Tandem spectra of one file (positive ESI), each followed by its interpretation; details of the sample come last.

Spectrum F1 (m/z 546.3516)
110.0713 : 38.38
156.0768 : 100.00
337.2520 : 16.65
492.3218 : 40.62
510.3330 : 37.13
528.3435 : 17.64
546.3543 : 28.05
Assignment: Assigned ions: 510.3330 C30H44N3O4+, 492.3218 C30H42N3O3+, 156.0768 C6H10N3O2+, 110.0713 C5H8N3+. Likely formula C30H47N3O6 ([M+H]+, ion C30H48N3O6+). Class: Steroids and steroid derivatives. It comes off at 4.3 min.
Ranked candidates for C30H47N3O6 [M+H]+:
0.14 His-CA, CC(CCC(=O)NC(Cc1cnc[nH]1)C(=O)O)C1CCC2C3C(O)CC4CC(O)CCC4(C)C3CC(O)C12C
0.08 His-bMCA, CC(CCC(=O)NC(Cc1cnc[nH]1)C(=O)O)C1CCC2C3C(O)C(O)C4CC(O)CCC4(C)C3CCC12C (in silico)
0.78 none of these

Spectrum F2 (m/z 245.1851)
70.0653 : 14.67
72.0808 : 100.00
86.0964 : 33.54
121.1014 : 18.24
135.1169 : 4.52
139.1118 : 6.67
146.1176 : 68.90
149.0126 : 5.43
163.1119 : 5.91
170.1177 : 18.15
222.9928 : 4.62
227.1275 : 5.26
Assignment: Main product ions: 146.1176 C7H16NO2+, 72.0808 C4H10N+. Likely formula C12H24N2O3 ([M+H]+, ion C12H25N2O3+). It comes off at 3.4 min.

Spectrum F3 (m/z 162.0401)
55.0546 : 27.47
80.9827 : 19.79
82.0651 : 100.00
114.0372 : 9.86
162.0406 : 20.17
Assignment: Fragment formulas: 82.0651 C5H8N+, 55.0546 C4H7+. Likely formula C6H11NS2 ([M+H]+, ion C6H12NS2+). It comes off at 3.5 min.
Ranked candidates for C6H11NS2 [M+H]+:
0.12 5-(methyldisulfanyl)pentanenitrile, CSSCCCCC#N
0.04 2-(methyldisulfanyl)-2,3,4,5-tetrahydropyridine, CSSC1CCCC=N1
0.03 CSSC(C)CCC#N (in silico)
0.81 none of these

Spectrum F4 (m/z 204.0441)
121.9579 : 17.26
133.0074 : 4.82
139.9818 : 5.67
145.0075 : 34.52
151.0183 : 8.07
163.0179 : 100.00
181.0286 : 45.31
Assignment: Ion formula C14H6NO+; adduct and structure open. May be an in-source fragment. It comes off at 3.3 min.

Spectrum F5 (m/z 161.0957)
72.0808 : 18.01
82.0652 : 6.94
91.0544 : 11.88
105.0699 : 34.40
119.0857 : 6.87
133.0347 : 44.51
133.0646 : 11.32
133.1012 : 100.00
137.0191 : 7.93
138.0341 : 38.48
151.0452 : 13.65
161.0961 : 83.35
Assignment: Ion formula C11H13O+; adduct and structure open. May be an in-source fragment. It comes off at 3.9 min.

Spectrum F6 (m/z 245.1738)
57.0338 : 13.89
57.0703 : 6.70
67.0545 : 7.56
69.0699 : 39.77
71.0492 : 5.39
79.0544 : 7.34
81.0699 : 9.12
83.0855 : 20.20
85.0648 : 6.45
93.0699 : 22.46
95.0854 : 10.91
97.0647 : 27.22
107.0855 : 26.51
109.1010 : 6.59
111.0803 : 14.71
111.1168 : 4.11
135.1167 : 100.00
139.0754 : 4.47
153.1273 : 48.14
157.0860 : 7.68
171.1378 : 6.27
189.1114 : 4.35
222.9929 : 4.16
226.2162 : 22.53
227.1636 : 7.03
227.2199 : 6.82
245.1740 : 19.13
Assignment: Fragment formulas: 153.1273 C10H17O+, 135.1167 C10H15+. Level 3: related to the [M+H]+ ion of 10-Hydroxydecanoic acid, O=C(O)CCCCCCCCCO, with +C3H4O (+56.0262 Da). Formula C13H24O4, [M+H]+. The scaffold is a hypothesis. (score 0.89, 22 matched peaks). It comes off at 4.1 min.

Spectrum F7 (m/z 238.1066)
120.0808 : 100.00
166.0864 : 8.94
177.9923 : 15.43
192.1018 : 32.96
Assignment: Fragments: 192.1018 C11H14NO2+, 120.0808 C8H10N+. Likely formula C12H15NO4 ([M+H]+, ion C12H16NO4+). It comes off at 3.7 min.
Ranked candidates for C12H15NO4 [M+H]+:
0.27 N-lactoyl-phenylalanine, CC(O)C(=O)NC(Cc1ccccc1)C(=O)O
0.73 none of these

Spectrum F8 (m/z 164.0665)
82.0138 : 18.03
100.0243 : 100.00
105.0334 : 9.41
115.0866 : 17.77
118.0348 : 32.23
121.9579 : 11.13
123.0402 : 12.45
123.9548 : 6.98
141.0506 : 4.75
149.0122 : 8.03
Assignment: Unassigned. It comes off at 3.6 min.

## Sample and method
Species: Nasua nasua
MS platform: Q Exactive
Sample: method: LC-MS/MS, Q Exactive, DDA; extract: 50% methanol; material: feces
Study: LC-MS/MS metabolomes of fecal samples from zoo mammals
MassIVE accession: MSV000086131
